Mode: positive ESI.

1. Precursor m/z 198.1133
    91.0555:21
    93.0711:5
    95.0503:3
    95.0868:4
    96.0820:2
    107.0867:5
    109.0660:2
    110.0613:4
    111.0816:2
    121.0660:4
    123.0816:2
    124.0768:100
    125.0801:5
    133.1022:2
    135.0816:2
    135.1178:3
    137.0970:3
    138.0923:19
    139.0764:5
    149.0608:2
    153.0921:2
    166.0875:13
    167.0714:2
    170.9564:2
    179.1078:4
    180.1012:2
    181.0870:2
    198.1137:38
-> Ion formula C10H16NO3+; adduct and structure open. Estimated probability 1.00. Elutes at 5.6 min.
Peak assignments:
m/z 91.0555 C7H7+ (loss of C3H9NO3)
m/z 93.0711 C7H9+ (loss of C3H7NO3)
m/z 107.0867 C8H11+ (loss of C2H5NO3)
m/z 124.0768 C7H10NO+ (loss of C3H6O2)
m/z 138.0923 C8H12NO+ (loss of C2H4O2)
m/z 139.0764 C8H11O2+ (loss of C2H5NO)
m/z 166.0875 C9H12NO2+ (loss of CH4O)
m/z 198.1137 C10H16NO3+ (precursor)

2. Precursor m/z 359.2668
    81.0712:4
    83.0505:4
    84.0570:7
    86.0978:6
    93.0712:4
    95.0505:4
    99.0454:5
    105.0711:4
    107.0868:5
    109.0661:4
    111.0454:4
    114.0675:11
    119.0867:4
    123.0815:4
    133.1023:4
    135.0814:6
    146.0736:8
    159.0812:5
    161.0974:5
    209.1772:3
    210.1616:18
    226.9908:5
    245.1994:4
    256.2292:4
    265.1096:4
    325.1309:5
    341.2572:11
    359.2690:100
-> Best ion formula, uncertain: C17H35N4O4+. Estimated probability 0.64. Elutes at 5.6 min.
Peak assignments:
m/z 81.0712 C6H9+
m/z 83.0505 C5H7O+
m/z 84.0570 C3H6N3+
m/z 86.0978 C5H12N+
m/z 93.0712 C7H9+
m/z 95.0505 C6H7O+
m/z 99.0454 C5H7O2+
m/z 105.0711 C8H9+
m/z 107.0868 C8H11+
m/z 109.0661 C7H9O+
m/z 111.0454 C6H7O2+
m/z 114.0675 C4H8N3O+
m/z 119.0867 C9H11+
m/z 146.0736 C10H10O+•
m/z 159.0812 C11H11O+
m/z 161.0974 C11H13O+ (loss of C6H22N4O3)
m/z 209.1772 C11H21N4+ (loss of C6H14O4)
m/z 210.1616 C11H20N3O+ (loss of C6H15NO3)
m/z 245.1994 C11H25N4O2+ (loss of C6H10O2)
m/z 256.2292 C15H30NO2+ (loss of C2H5N3O2)
m/z 341.2572 C17H33N4O3+ (loss of H2O)
m/z 359.2690 C17H35N4O4+ (precursor)

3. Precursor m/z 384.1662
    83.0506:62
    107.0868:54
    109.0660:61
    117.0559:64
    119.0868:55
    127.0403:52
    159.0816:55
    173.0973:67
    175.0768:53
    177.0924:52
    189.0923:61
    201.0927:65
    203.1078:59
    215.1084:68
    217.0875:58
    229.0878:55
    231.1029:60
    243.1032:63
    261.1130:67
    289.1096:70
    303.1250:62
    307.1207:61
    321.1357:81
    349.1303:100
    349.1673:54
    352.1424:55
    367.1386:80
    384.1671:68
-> Ion formula C18H26NO8+; adduct and structure open. Estimated probability 1.00. Elutes at 5.6 min.
Peak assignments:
m/z 83.0506 C5H7O+
m/z 107.0868 C8H11+
m/z 109.0660 C7H9O+
m/z 117.0559 C5H9O3+
m/z 119.0868 C9H11+
m/z 127.0403 C6H7O3+
m/z 159.0816 C11H11O+
m/z 173.0973 C12H13O+
m/z 175.0768 C11H11O2+
m/z 177.0924 C11H13O2+
m/z 189.0923 C12H13O2+ (loss of C6H13NO6)
m/z 201.0927 C13H13O2+ (loss of C5H13NO6)
m/z 203.1078 C13H15O2+ (loss of C5H11NO6)
m/z 215.1084 C14H15O2+ (loss of C4H11NO6)
m/z 217.0875 C13H13O3+ (loss of C5H13NO5)
m/z 231.1029 C14H15O3+ (loss of C4H11NO5)
m/z 243.1032 C15H15O3+ (loss of C3H11NO5)
m/z 261.1130 C15H17O4+ (loss of C3H9NO4)
m/z 289.1096 C16H17O5+ (loss of C2H9NO3)
m/z 303.1250 C17H19O5+ (loss of CH7NO3)
m/z 307.1207 C16H19O6+ (loss of C2H7NO2)
m/z 321.1357 C17H21O6+ (loss of CH5NO2)
m/z 349.1303 C18H21O7+ (loss of H2O + NH3)
m/z 352.1424 C17H22NO7+ (loss of CH4O)
m/z 384.1671 C18H26NO8+ (precursor)

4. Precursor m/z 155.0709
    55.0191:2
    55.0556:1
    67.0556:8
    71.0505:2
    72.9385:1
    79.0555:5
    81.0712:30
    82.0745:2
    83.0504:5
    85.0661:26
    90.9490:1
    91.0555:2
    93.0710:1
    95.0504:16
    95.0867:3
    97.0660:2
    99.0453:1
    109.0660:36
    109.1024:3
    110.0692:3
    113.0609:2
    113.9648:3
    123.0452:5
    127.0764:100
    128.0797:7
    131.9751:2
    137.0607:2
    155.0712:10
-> Ion formula C8H11O3+; adduct and structure open. Estimated probability 1.00. Elutes at 5.7 min.
Peak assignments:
m/z 67.0556 C5H7+ (loss of C3H4O3)
m/z 79.0555 C6H7+ (loss of C2H4O3)
m/z 81.0712 C6H9+ (loss of C2H2O3)
m/z 83.0504 C5H7O+ (loss of C3H4O2)
m/z 85.0661 C5H9O+ (loss of C3H2O2)
m/z 95.0504 C6H7O+ (loss of C2H4O2)
m/z 109.0660 C7H9O+ (loss of CH2O2)
m/z 123.0452 C7H7O2+ (loss of CH4O)
m/z 127.0764 C7H11O2+ (loss of CO)
m/z 155.0712 C8H11O3+ (precursor)

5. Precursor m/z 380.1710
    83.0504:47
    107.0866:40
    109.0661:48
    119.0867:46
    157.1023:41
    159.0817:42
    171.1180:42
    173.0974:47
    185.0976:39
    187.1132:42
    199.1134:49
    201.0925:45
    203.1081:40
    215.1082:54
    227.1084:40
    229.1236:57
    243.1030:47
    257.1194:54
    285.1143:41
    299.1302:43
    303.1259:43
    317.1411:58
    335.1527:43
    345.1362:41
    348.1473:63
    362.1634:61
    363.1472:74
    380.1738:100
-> Ion formula C19H26NO7+; adduct and structure open. Estimated probability 1.00. Elutes at 5.7 min.
Peak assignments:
m/z 83.0504 C5H7O+
m/z 107.0866 C8H11+
m/z 109.0661 C7H9O+
m/z 119.0867 C9H11+
m/z 157.1023 C12H13+
m/z 159.0817 C11H11O+
m/z 171.1180 C13H15+
m/z 173.0974 C12H13O+
m/z 185.0976 C13H13O+ (loss of C6H13NO6)
m/z 187.1132 C13H15O+ (loss of C6H11NO6)
m/z 199.1134 C14H15O+ (loss of C5H11NO6)
m/z 201.0925 C13H13O2+ (loss of C6H13NO5)
m/z 203.1081 C13H15O2+ (loss of C6H11NO5)
m/z 215.1082 C14H15O2+ (loss of C5H11NO5)
m/z 227.1084 C15H15O2+ (loss of C4H11NO5)
m/z 229.1236 C15H17O2+ (loss of C4H9NO5)
m/z 243.1030 C15H15O3+ (loss of C4H11NO4)
m/z 257.1194 C16H17O3+ (loss of C3H9NO4)
m/z 285.1143 C17H17O4+ (loss of C2H9NO3)
m/z 299.1302 C18H19O4+ (loss of CH7NO3)
m/z 303.1259 C17H19O5+ (loss of C2H7NO2)
m/z 317.1411 C18H21O5+ (loss of CH5NO2)
m/z 335.1527 C18H23O6+ (loss of CH3NO)
m/z 345.1362 C19H21O6+ (loss of H2O + NH3)
m/z 348.1473 C18H22NO6+ (loss of CH4O)
m/z 362.1634 C19H24NO6+ (loss of H2O)
m/z 363.1472 C19H23O7+ (loss of NH3)
m/z 380.1738 C19H26NO7+ (precursor)

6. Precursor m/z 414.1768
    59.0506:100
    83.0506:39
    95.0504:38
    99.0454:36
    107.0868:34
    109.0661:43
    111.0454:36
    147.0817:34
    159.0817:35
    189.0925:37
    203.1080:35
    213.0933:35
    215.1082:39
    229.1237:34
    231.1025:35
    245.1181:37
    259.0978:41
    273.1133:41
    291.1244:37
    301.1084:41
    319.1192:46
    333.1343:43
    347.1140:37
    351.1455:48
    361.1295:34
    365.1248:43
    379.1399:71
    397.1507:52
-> Ion formula C19H28NO9+; adduct and structure open. Estimated probability 0.99. Elutes at 5.7 min.
Peak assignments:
m/z 59.0506 C3H7O+
m/z 83.0506 C5H7O+
m/z 95.0504 C6H7O+
m/z 99.0454 C5H7O2+
m/z 107.0868 C8H11+
m/z 109.0661 C7H9O+
m/z 111.0454 C6H7O2+
m/z 147.0817 C10H11O+
m/z 159.0817 C11H11O+
m/z 189.0925 C12H13O2+
m/z 203.1080 C13H15O2+
m/z 213.0933 C14H13O2+
m/z 215.1082 C14H15O2+ (loss of C5H13NO7)
m/z 229.1237 C15H17O2+ (loss of C4H11NO7)
m/z 231.1025 C14H15O3+ (loss of C5H13NO6)
m/z 245.1181 C15H17O3+ (loss of C4H11NO6)
m/z 273.1133 C16H17O4+ (loss of C3H11NO5)
m/z 291.1244 C16H19O5+ (loss of C3H9NO4)
m/z 301.1084 C17H17O5+ (loss of C2H11NO4)
m/z 319.1192 C17H19O6+ (loss of C2H9NO3)
m/z 333.1343 C18H21O6+ (loss of CH7NO3)
m/z 347.1140 C18H19O7+ (loss of CH9NO2)
m/z 351.1455 C18H23O7+ (loss of CH5NO2)
m/z 361.1295 C19H21O7+ (loss of 2 H2O + NH3)
m/z 365.1248 C18H21O8+ (loss of CH7NO)
m/z 379.1399 C19H23O8+ (loss of H2O + NH3)
m/z 397.1507 C19H25O9+ (loss of NH3)

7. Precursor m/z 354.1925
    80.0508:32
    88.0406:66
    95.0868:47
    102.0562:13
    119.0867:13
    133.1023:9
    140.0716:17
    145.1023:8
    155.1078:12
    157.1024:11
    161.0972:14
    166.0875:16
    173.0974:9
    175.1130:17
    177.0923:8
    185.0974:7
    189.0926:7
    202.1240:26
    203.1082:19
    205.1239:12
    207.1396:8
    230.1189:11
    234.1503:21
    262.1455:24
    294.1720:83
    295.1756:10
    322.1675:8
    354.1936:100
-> Likely formula C18H27NO6 ([M+H]+, ion C18H28NO6+). Estimated probability 0.97. Elutes at 5.8 min.
Possible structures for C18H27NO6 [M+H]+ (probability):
14% COC(=O)CC1C(C(C)=CC=CC(C)C(=O)OC)CNC1C(=O)OC (in silico)
86% something else
Peak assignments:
m/z 80.0508 C5H6N+
m/z 88.0406 C3H6NO2+
m/z 95.0868 C7H11+
m/z 102.0562 C4H8NO2+
m/z 119.0867 C9H11+
m/z 140.0716 C7H10NO2+
m/z 155.1078 C9H15O2+ (loss of C9H13NO4)
m/z 157.1024 C12H13+ (loss of C6H15NO6)
m/z 161.0972 C11H13O+ (loss of C7H15NO5)
m/z 166.0875 C9H12NO2+ (loss of C9H16O4)
m/z 173.0974 C12H13O+ (loss of C6H15NO5)
m/z 175.1130 C12H15O+ (loss of C6H13NO5)
m/z 177.0923 C11H13O2+ (loss of C7H15NO4)
m/z 185.0974 C13H13O+ (loss of C5H15NO5)
m/z 189.0926 C12H13O2+ (loss of C6H15NO4)
m/z 202.1240 C13H16NO+ (loss of C5H12O5)
m/z 203.1082 C13H15O2+ (loss of C5H13NO4)
m/z 205.1239 C13H17O2+ (loss of C5H11NO4)
m/z 207.1396 C13H19O2+ (loss of C5H9NO4)
m/z 234.1503 C14H20NO2+ (loss of C4H8O4)
m/z 262.1455 C15H20NO3+ (loss of C3H8O3)
m/z 294.1720 C16H24NO4+ (loss of C2H4O2)
m/z 322.1675 C17H24NO5+ (loss of CH4O)
m/z 354.1936 C18H28NO6+ (precursor)

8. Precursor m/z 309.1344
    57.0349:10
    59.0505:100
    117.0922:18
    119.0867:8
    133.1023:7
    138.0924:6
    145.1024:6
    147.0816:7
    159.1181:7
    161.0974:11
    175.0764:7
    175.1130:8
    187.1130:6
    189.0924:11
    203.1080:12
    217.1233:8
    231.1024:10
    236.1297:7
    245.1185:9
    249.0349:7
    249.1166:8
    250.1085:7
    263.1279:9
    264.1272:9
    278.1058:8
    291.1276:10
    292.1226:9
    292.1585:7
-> Likely formula C16H20O6 ([M+H]+, ion C16H21O6+). Estimated probability 0.91. Elutes at 5.8 min.
Peak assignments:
m/z 57.0349 C3H5O+
m/z 59.0505 C3H7O+
m/z 117.0922 C6H13O2+ (loss of C10H8O4)
m/z 119.0867 C9H11+ (loss of C7H10O6)
m/z 147.0816 C10H11O+ (loss of C6H10O5)
m/z 159.1181 C12H15+ (loss of C4H6O6)
m/z 161.0974 C11H13O+ (loss of C5H8O5)
m/z 175.0764 C11H11O2+ (loss of C5H10O4)
m/z 175.1130 C12H15O+ (loss of C4H6O5)
m/z 187.1130 C13H15O+ (loss of C3H6O5)
m/z 189.0924 C12H13O2+ (loss of C4H8O4)
m/z 203.1080 C13H15O2+ (loss of C3H6O4)
m/z 217.1233 C14H17O2+ (loss of C2H4O4)
m/z 231.1024 C14H15O3+ (loss of C2H6O3)
m/z 245.1185 C15H17O3+ (loss of CH2O2 + H2O)

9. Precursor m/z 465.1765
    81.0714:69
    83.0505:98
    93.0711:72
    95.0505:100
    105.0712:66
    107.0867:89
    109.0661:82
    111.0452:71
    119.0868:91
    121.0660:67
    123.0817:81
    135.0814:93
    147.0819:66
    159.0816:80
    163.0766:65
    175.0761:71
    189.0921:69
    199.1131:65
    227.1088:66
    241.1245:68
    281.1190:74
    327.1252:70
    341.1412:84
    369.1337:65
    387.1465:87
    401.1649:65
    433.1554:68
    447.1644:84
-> Likely formula C23H28O10 ([M+H]+, ion C23H29O10+). Estimated probability 0.93. Elutes at 5.8 min.
Peak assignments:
m/z 81.0714 C6H9+
m/z 83.0505 C5H7O+
m/z 93.0711 C7H9+
m/z 95.0505 C6H7O+
m/z 105.0712 C8H9+
m/z 107.0867 C8H11+
m/z 109.0661 C7H9O+
m/z 111.0452 C6H7O2+
m/z 119.0868 C9H11+
m/z 121.0660 C8H9O+
m/z 147.0819 C10H11O+
m/z 159.0816 C11H11O+
m/z 163.0766 C10H11O2+
m/z 175.0761 C11H11O2+
m/z 189.0921 C12H13O2+
m/z 199.1131 C14H15O+
m/z 227.1088 C15H15O2+
m/z 241.1245 C16H17O2+
m/z 281.1190 C18H17O3+ (loss of C5H12O7)
m/z 327.1252 C19H19O5+ (loss of C4H10O5)
m/z 341.1412 C20H21O5+ (loss of C3H8O5)
m/z 387.1465 C21H23O7+ (loss of C2H6O3)
m/z 401.1649 C22H25O7+ (loss of CH2O2 + H2O)

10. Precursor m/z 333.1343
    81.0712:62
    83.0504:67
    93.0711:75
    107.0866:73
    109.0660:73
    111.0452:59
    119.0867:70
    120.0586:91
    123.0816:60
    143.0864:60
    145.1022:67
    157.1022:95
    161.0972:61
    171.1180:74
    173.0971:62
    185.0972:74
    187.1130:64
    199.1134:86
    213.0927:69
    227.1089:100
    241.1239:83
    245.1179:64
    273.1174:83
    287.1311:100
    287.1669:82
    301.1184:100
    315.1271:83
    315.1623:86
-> Likely formula C18H20O6 ([M+H]+, ion C18H21O6+). Estimated probability 0.91. Elutes at 5.8 min.
Peak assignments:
m/z 81.0712 C6H9+
m/z 83.0504 C5H7O+
m/z 93.0711 C7H9+
m/z 107.0866 C8H11+
m/z 109.0660 C7H9O+
m/z 111.0452 C6H7O2+
m/z 119.0867 C9H11+
m/z 120.0586 C8H8O+•
m/z 143.0864 C11H11+ (loss of C7H10O6)
m/z 157.1022 C12H13+ (loss of C6H8O6)
m/z 161.0972 C11H13O+ (loss of C7H8O5)
m/z 171.1180 C13H15+ (loss of C5H6O6)
m/z 173.0971 C12H13O+ (loss of C6H8O5)
m/z 185.0972 C13H13O+ (loss of C5H8O5)
m/z 187.1130 C13H15O+ (loss of C5H6O5)
m/z 199.1134 C14H15O+ (loss of C4H6O5)
m/z 213.0927 C14H13O2+ (loss of C4H8O4)
m/z 227.1089 C15H15O2+ (loss of C3H6O4)
m/z 241.1239 C16H17O2+ (loss of C2H4O4)
m/z 245.1179 C15H17O3+ (loss of C3H4O3)
m/z 287.1311 C17H19O4+ (loss of CH2O2)

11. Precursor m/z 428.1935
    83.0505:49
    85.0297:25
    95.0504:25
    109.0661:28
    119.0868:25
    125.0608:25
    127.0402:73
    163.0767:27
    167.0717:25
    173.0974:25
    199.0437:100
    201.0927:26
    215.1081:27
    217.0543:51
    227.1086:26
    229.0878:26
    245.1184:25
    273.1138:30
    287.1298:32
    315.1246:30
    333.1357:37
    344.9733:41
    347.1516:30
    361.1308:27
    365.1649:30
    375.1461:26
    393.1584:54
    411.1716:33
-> Ion formula C20H30NO9+; adduct and structure open. Estimated probability 1.00. Elutes at 5.9 min.
Peak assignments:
m/z 83.0505 C5H7O+
m/z 85.0297 C4H5O2+
m/z 95.0504 C6H7O+
m/z 109.0661 C7H9O+
m/z 119.0868 C9H11+
m/z 125.0608 C7H9O2+
m/z 127.0402 C6H7O3+
m/z 163.0767 C10H11O2+
m/z 167.0717 C9H11O3+
m/z 173.0974 C12H13O+
m/z 201.0927 C13H13O2+
m/z 215.1081 C14H15O2+
m/z 227.1086 C15H15O2+
m/z 229.0878 C14H13O3+ (loss of C6H17NO6)
m/z 245.1184 C15H17O3+ (loss of C5H13NO6)
m/z 287.1298 C17H19O4+ (loss of C3H11NO5)
m/z 315.1246 C18H19O5+ (loss of C2H11NO4)
m/z 333.1357 C18H21O6+ (loss of C2H9NO3)
m/z 347.1516 C19H23O6+ (loss of CH7NO3)
m/z 361.1308 C19H21O7+ (loss of CH9NO2)
m/z 375.1461 C20H23O7+ (loss of 2 H2O + NH3)
m/z 393.1584 C20H25O8+ (loss of H2O + NH3)

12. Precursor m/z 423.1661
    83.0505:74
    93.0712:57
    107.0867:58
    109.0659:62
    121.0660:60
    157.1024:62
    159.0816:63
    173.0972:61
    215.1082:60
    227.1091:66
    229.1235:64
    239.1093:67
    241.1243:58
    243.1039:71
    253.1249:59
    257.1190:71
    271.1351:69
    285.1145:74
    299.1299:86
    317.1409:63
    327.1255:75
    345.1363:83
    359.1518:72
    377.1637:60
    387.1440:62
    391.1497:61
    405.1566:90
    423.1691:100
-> Ion formula C21H27O9+; adduct and structure open. Estimated probability 1.00. Elutes at 5.9 min.
Peak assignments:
m/z 83.0505 C5H7O+
m/z 93.0712 C7H9+
m/z 107.0867 C8H11+
m/z 109.0659 C7H9O+
m/z 121.0660 C8H9O+
m/z 157.1024 C12H13+
m/z 159.0816 C11H11O+
m/z 173.0972 C12H13O+
m/z 215.1082 C14H15O2+
m/z 227.1091 C15H15O2+ (loss of C6H12O7)
m/z 229.1235 C15H17O2+ (loss of C6H10O7)
m/z 239.1093 C16H15O2+ (loss of C5H12O7)
m/z 241.1243 C16H17O2+ (loss of C5H10O7)
m/z 243.1039 C15H15O3+ (loss of C6H12O6)
m/z 253.1249 C17H17O2+ (loss of C4H10O7)
m/z 257.1190 C16H17O3+ (loss of C5H10O6)
m/z 271.1351 C17H19O3+ (loss of C4H8O6)
m/z 285.1145 C17H17O4+ (loss of C4H10O5)
m/z 299.1299 C18H19O4+ (loss of C3H8O5)
m/z 317.1409 C18H21O5+ (loss of C3H6O4)
m/z 327.1255 C19H19O5+ (loss of C2H8O4)
m/z 345.1363 C19H21O6+ (loss of C2H6O3)
m/z 359.1518 C20H23O6+ (loss of CH2O2 + H2O)
m/z 377.1637 C20H25O7+ (loss of CH2O2)
m/z 405.1566 C21H25O8+ (loss of H2O)
m/z 423.1691 C21H27O9+ (precursor)

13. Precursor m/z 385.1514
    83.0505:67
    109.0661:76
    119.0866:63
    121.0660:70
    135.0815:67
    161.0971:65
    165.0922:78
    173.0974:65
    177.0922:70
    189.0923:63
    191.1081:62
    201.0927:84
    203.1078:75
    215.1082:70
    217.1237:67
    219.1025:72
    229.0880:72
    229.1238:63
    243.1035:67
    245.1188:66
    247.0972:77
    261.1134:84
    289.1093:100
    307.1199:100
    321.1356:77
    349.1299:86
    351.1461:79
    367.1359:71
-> Likely formula C18H24O9 ([M+H]+, ion C18H25O9+). Estimated probability 0.92. Elutes at 5.9 min.
Peak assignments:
m/z 83.0505 C5H7O+
m/z 109.0661 C7H9O+
m/z 119.0866 C9H11+
m/z 121.0660 C8H9O+
m/z 161.0971 C11H13O+
m/z 165.0922 C10H13O2+
m/z 173.0974 C12H13O+
m/z 177.0922 C11H13O2+
m/z 189.0923 C12H13O2+ (loss of C6H12O7)
m/z 191.1081 C12H15O2+ (loss of C6H10O7)
m/z 201.0927 C13H13O2+ (loss of C5H12O7)
m/z 203.1078 C13H15O2+ (loss of C5H10O7)
m/z 215.1082 C14H15O2+ (loss of C4H10O7)
m/z 217.1237 C14H17O2+ (loss of C4H8O7)
m/z 219.1025 C13H15O3+ (loss of C5H10O6)
m/z 229.1238 C15H17O2+ (loss of C3H8O7)
m/z 243.1035 C15H15O3+ (loss of C3H10O6)
m/z 245.1188 C15H17O3+ (loss of C3H8O6)
m/z 247.0972 C14H15O4+ (loss of C4H10O5)
m/z 261.1134 C15H17O4+ (loss of C3H8O5)
m/z 289.1093 C16H17O5+ (loss of C2H8O4)
m/z 307.1199 C16H19O6+ (loss of C2H6O3)
m/z 321.1356 C17H21O6+ (loss of CH2O2 + H2O)
m/z 349.1299 C18H21O7+ (loss of 2 H2O)

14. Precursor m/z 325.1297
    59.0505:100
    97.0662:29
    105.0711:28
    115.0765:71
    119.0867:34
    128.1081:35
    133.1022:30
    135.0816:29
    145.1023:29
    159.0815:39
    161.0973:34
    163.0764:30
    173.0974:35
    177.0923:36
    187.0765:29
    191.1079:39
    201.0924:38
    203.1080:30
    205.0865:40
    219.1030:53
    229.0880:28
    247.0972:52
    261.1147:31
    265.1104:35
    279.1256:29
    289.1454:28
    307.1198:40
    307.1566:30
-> Likely formula C16H20O7 ([M+H]+, ion C16H21O7+). Estimated probability 0.91. Elutes at 5.9 min.
Peak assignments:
m/z 59.0505 C3H7O+
m/z 97.0662 C6H9O+
m/z 105.0711 C8H9+
m/z 115.0765 C6H11O2+
m/z 119.0867 C9H11+
m/z 159.0815 C11H11O+ (loss of C5H10O6)
m/z 161.0973 C11H13O+ (loss of C5H8O6)
m/z 163.0764 C10H11O2+ (loss of C6H10O5)
m/z 173.0974 C12H13O+ (loss of C4H8O6)
m/z 177.0923 C11H13O2+ (loss of C5H8O5)
m/z 187.0765 C12H11O2+ (loss of C4H10O5)
m/z 191.1079 C12H15O2+ (loss of C4H6O5)
m/z 201.0924 C13H13O2+ (loss of C3H8O5)
m/z 203.1080 C13H15O2+ (loss of C3H6O5)
m/z 205.0865 C12H13O3+ (loss of C4H8O4)
m/z 219.1030 C13H15O3+ (loss of C3H6O4)
m/z 229.0880 C14H13O3+ (loss of C2H8O4)
m/z 247.0972 C14H15O4+ (loss of C2H6O3)
m/z 261.1147 C15H17O4+ (loss of CH2O2 + H2O)
m/z 265.1104 C14H17O5+ (loss of C2H4O2)
m/z 279.1256 C15H19O5+ (loss of CH2O2)
m/z 307.1198 C16H19O6+ (loss of H2O)

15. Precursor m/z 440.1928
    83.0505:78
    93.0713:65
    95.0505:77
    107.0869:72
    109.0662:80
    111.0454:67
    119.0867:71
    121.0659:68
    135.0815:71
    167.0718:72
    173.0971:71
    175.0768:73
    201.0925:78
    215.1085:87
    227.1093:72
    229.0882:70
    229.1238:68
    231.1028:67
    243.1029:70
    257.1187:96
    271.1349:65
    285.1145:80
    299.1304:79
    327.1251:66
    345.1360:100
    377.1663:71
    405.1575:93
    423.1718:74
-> Likely formula C21H26O9 ([M+NH4]+, ion C21H30NO9+). Estimated probability 0.97. Elutes at 5.9 min.
Peak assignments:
m/z 83.0505 C5H7O+
m/z 93.0713 C7H9+
m/z 95.0505 C6H7O+
m/z 107.0869 C8H11+
m/z 109.0662 C7H9O+
m/z 111.0454 C6H7O2+
m/z 119.0867 C9H11+
m/z 121.0659 C8H9O+
m/z 167.0718 C9H11O3+
m/z 173.0971 C12H13O+
m/z 175.0768 C11H11O2+
m/z 201.0925 C13H13O2+
m/z 215.1085 C14H15O2+
m/z 227.1093 C15H15O2+
m/z 229.0882 C14H13O3+
m/z 229.1238 C15H17O2+
m/z 231.1028 C14H15O3+
m/z 243.1029 C15H15O3+ (loss of C6H15NO6)
m/z 257.1187 C16H17O3+ (loss of C5H13NO6)
m/z 271.1349 C17H19O3+ (loss of C4H11NO6)
m/z 299.1304 C18H19O4+ (loss of C3H11NO5)
m/z 327.1251 C19H19O5+ (loss of C2H11NO4)
m/z 345.1360 C19H21O6+ (loss of C2H9NO3)
m/z 405.1575 C21H25O8+ (loss of H2O + NH3)

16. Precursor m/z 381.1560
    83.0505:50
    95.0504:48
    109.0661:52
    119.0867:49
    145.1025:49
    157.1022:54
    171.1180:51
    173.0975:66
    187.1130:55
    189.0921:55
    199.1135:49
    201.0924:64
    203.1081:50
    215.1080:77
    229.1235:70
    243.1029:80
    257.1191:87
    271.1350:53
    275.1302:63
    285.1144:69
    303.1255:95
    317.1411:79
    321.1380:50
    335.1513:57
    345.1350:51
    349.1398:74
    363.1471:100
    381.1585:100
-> Ion formula C19H25O8+; adduct and structure open. Estimated probability 1.00. Elutes at 6.0 min.
Peak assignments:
m/z 83.0505 C5H7O+
m/z 95.0504 C6H7O+
m/z 109.0661 C7H9O+
m/z 119.0867 C9H11+
m/z 157.1022 C12H13+
m/z 171.1180 C13H15+
m/z 173.0975 C12H13O+
m/z 187.1130 C13H15O+ (loss of C6H10O7)
m/z 189.0921 C12H13O2+ (loss of C7H12O6)
m/z 199.1135 C14H15O+ (loss of C5H10O7)
m/z 201.0924 C13H13O2+ (loss of C6H12O6)
m/z 203.1081 C13H15O2+ (loss of C6H10O6)
m/z 215.1080 C14H15O2+ (loss of C5H10O6)
m/z 229.1235 C15H17O2+ (loss of C4H8O6)
m/z 243.1029 C15H15O3+ (loss of C4H10O5)
m/z 257.1191 C16H17O3+ (loss of C3H8O5)
m/z 271.1350 C17H19O3+ (loss of C2H6O5)
m/z 275.1302 C16H19O4+ (loss of C3H6O4)
m/z 285.1144 C17H17O4+ (loss of C2H8O4)
m/z 303.1255 C17H19O5+ (loss of C2H6O3)
m/z 317.1411 C18H21O5+ (loss of CH2O2 + H2O)
m/z 335.1513 C18H23O6+ (loss of CH2O2)
m/z 345.1350 C19H21O6+ (loss of 2 H2O)
m/z 363.1471 C19H23O7+ (loss of H2O)
m/z 381.1585 C19H25O8+ (precursor)

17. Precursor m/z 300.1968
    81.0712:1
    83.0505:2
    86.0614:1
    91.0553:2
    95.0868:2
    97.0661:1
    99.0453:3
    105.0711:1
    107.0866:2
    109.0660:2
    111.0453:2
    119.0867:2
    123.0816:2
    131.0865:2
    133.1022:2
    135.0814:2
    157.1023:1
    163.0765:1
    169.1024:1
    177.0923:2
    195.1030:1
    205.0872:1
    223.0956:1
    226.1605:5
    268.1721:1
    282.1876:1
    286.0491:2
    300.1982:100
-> Ion formula C19H26NO2+; adduct and structure open. Estimated probability 1.00. Elutes at 6.0 min.
Peak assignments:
m/z 81.0712 C6H9+
m/z 83.0505 C5H7O+
m/z 86.0614 C4H8NO+
m/z 91.0553 C7H7+
m/z 95.0868 C7H11+
m/z 97.0661 C6H9O+
m/z 99.0453 C5H7O2+
m/z 105.0711 C8H9+ (loss of C11H17NO2)
m/z 107.0866 C8H11+ (loss of C11H15NO2)
m/z 109.0660 C7H9O+ (loss of C12H17NO)
m/z 111.0453 C6H7O2+ (loss of C13H19N)
m/z 119.0867 C9H11+ (loss of C10H15NO2)
m/z 131.0865 C10H11+ (loss of C9H15NO2)
m/z 157.1023 C12H13+ (loss of C7H13NO2)
m/z 163.0765 C10H11O2+ (loss of C9H15N)
m/z 169.1024 C13H13+ (loss of C6H13NO2)
m/z 177.0923 C11H13O2+ (loss of C8H13N)
m/z 226.1605 C16H20N+ (loss of C3H6O2)
m/z 268.1721 C18H22NO+ (loss of CH4O)
m/z 282.1876 C19H24NO+ (loss of H2O)
m/z 300.1982 C19H26NO2+ (precursor)

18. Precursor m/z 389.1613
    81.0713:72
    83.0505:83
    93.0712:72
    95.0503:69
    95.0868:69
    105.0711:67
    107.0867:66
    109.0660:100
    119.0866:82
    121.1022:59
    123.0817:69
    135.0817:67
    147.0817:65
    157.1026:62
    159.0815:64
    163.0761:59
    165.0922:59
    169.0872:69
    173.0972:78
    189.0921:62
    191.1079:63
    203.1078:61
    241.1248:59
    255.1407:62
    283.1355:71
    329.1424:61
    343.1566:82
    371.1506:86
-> Ion formula C21H25O7+; adduct and structure open. Estimated probability 0.99. Elutes at 6.0 min.
Peak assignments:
m/z 81.0713 C6H9+
m/z 83.0505 C5H7O+
m/z 93.0712 C7H9+
m/z 95.0503 C6H7O+
m/z 95.0868 C7H11+
m/z 105.0711 C8H9+
m/z 107.0867 C8H11+
m/z 109.0660 C7H9O+
m/z 119.0866 C9H11+
m/z 147.0817 C10H11O+
m/z 157.1026 C12H13+
m/z 159.0815 C11H11O+
m/z 163.0761 C10H11O2+
m/z 165.0922 C10H13O2+
m/z 169.0872 C9H13O3+
m/z 173.0972 C12H13O+
m/z 189.0921 C12H13O2+
m/z 191.1079 C12H15O2+ (loss of C9H10O5)
m/z 203.1078 C13H15O2+ (loss of C8H10O5)
m/z 241.1248 C16H17O2+ (loss of C5H8O5)
m/z 255.1407 C17H19O2+ (loss of C4H6O5)
m/z 283.1355 C18H19O3+ (loss of C3H6O4)
m/z 329.1424 C19H21O5+ (loss of C2H4O2)
m/z 343.1566 C20H23O5+ (loss of CH2O2)
m/z 371.1506 C21H23O6+ (loss of H2O)

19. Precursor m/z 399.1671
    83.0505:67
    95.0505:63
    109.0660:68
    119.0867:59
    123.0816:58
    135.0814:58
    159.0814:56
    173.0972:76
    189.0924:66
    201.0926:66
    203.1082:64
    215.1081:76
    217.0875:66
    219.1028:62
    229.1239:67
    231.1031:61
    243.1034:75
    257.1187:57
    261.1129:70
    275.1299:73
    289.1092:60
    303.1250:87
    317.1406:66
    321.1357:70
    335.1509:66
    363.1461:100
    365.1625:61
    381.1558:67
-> Ion formula C19H27O9+; adduct and structure open. Estimated probability 1.00. Elutes at 6.0 min.
Peak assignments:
m/z 83.0505 C5H7O+
m/z 95.0505 C6H7O+
m/z 109.0660 C7H9O+
m/z 119.0867 C9H11+
m/z 159.0814 C11H11O+
m/z 173.0972 C12H13O+
m/z 189.0924 C12H13O2+
m/z 201.0926 C13H13O2+ (loss of C6H14O7)
m/z 203.1082 C13H15O2+ (loss of C6H12O7)
m/z 215.1081 C14H15O2+ (loss of C5H12O7)
m/z 217.0875 C13H13O3+ (loss of C6H14O6)
m/z 219.1028 C13H15O3+ (loss of C6H12O6)
m/z 229.1239 C15H17O2+ (loss of C4H10O7)
m/z 231.1031 C14H15O3+ (loss of C5H12O6)
m/z 257.1187 C16H17O3+ (loss of C3H10O6)
m/z 261.1129 C15H17O4+ (loss of C4H10O5)
m/z 275.1299 C16H19O4+ (loss of C3H8O5)
m/z 289.1092 C16H17O5+ (loss of C3H10O4)
m/z 303.1250 C17H19O5+ (loss of C2H8O4)
m/z 317.1406 C18H21O5+ (loss of CH6O4)
m/z 321.1357 C17H21O6+ (loss of C2H6O3)
m/z 335.1509 C18H23O6+ (loss of CH2O2 + H2O)
m/z 363.1461 C19H23O7+ (loss of 2 H2O)
m/z 381.1558 C19H25O8+ (loss of H2O)

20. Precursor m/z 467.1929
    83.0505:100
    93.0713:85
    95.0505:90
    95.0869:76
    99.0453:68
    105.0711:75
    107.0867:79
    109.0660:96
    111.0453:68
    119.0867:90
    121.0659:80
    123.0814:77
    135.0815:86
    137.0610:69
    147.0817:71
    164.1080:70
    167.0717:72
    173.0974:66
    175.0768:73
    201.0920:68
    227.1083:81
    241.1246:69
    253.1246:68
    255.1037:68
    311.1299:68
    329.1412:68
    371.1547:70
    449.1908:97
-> Ion formula C23H31O10+; adduct and structure open. Estimated probability 0.99. Elutes at 6.0 min.
Peak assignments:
m/z 83.0505 C5H7O+
m/z 93.0713 C7H9+
m/z 95.0505 C6H7O+
m/z 95.0869 C7H11+
m/z 99.0453 C5H7O2+
m/z 105.0711 C8H9+
m/z 107.0867 C8H11+
m/z 109.0660 C7H9O+
m/z 111.0453 C6H7O2+
m/z 119.0867 C9H11+
m/z 121.0659 C8H9O+
m/z 137.0610 C8H9O2+
m/z 147.0817 C10H11O+
m/z 167.0717 C9H11O3+
m/z 173.0974 C12H13O+
m/z 175.0768 C11H11O2+
m/z 201.0920 C13H13O2+
m/z 227.1083 C15H15O2+
m/z 241.1246 C16H17O2+
m/z 253.1246 C17H17O2+
m/z 255.1037 C16H15O3+
m/z 329.1412 C19H21O5+ (loss of C4H10O5)

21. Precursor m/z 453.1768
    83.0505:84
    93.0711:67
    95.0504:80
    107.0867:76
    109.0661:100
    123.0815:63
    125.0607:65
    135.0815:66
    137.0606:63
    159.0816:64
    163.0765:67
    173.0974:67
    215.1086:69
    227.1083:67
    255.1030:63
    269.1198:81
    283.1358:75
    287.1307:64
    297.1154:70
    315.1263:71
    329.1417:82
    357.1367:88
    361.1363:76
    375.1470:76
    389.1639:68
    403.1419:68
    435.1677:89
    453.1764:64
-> Likely formula C22H28O10 ([M+H]+, ion C22H29O10+). Estimated probability 0.95. Elutes at 6.1 min.
Peak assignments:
m/z 83.0505 C5H7O+
m/z 93.0711 C7H9+
m/z 95.0504 C6H7O+
m/z 107.0867 C8H11+
m/z 109.0661 C7H9O+
m/z 125.0607 C7H9O2+
m/z 137.0606 C8H9O2+
m/z 159.0816 C11H11O+
m/z 163.0765 C10H11O2+
m/z 173.0974 C12H13O+
m/z 215.1086 C14H15O2+
m/z 227.1083 C15H15O2+
m/z 255.1030 C16H15O3+ (loss of C6H14O7)
m/z 269.1198 C17H17O3+ (loss of C5H12O7)
m/z 283.1358 C18H19O3+ (loss of C4H10O7)
m/z 287.1307 C17H19O4+ (loss of C5H10O6)
m/z 315.1263 C18H19O5+ (loss of C4H10O5)
m/z 329.1417 C19H21O5+ (loss of C3H8O5)
m/z 357.1367 C20H21O6+ (loss of C2H8O4)
m/z 375.1470 C20H23O7+ (loss of C2H6O3)
m/z 389.1639 C21H25O7+ (loss of CH2O2 + H2O)
m/z 403.1419 C21H23O8+ (loss of CH6O2)
m/z 435.1677 C22H27O9+ (loss of H2O)
m/z 453.1764 C22H29O10+ (precursor)

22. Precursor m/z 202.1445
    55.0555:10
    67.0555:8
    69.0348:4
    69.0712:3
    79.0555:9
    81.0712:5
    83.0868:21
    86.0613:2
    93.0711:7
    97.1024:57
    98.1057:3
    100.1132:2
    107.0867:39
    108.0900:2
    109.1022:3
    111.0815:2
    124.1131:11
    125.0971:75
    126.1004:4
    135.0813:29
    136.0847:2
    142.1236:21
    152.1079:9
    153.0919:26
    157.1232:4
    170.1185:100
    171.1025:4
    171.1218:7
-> Likely formula C10H19NO3 ([M+H]+, ion C10H20NO3+). Class: Fatty Acyls. Estimated probability 0.99. Elutes at 6.1 min.
Possible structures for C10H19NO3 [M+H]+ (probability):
42% methyl 9-amino-9-oxononanoate, COC(=O)CCCCCCCC(N)=O
3% 10-amino-10-oxodecanoic acid, NC(=O)CCCCCCCCC(=O)O
3% 8-amino-3,6-dimethyl-8-oxooctanoic acid, CC(CCC(C)CC(=O)O)CC(N)=O
52% something else
Peak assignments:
m/z 55.0555 C4H7+ (loss of C6H13NO3)
m/z 67.0555 C5H7+ (loss of C5H13NO3)
m/z 69.0348 C4H5O+ (loss of C6H15NO2)
m/z 79.0555 C6H7+ (loss of C4H13NO3)
m/z 81.0712 C6H9+ (loss of C4H11NO3)
m/z 83.0868 C6H11+ (loss of C4H9NO3)
m/z 93.0711 C7H9+ (loss of C3H11NO3)
m/z 97.1024 C7H13+ (loss of C3H7NO3)
m/z 107.0867 C8H11+ (loss of C2H9NO3)
m/z 124.1131 C8H14N+ (loss of C2H6O3)
m/z 125.0971 C8H13O+ (loss of C2H7NO2)
m/z 142.1236 C8H16NO+ (loss of C2H4O2)
m/z 152.1079 C9H14NO+ (loss of CH6O2)
m/z 153.0919 C9H13O2+ (loss of CH7NO)
m/z 170.1185 C9H16NO2+ (loss of CH4O)
m/z 171.1025 C9H15O3+ (loss of CH5N)

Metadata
Listed for the study as a whole: Synechococcus, environmental samples
Acquired on: Q Exactive
Material: marine DOM
Method: Pos mode, MS2
Project: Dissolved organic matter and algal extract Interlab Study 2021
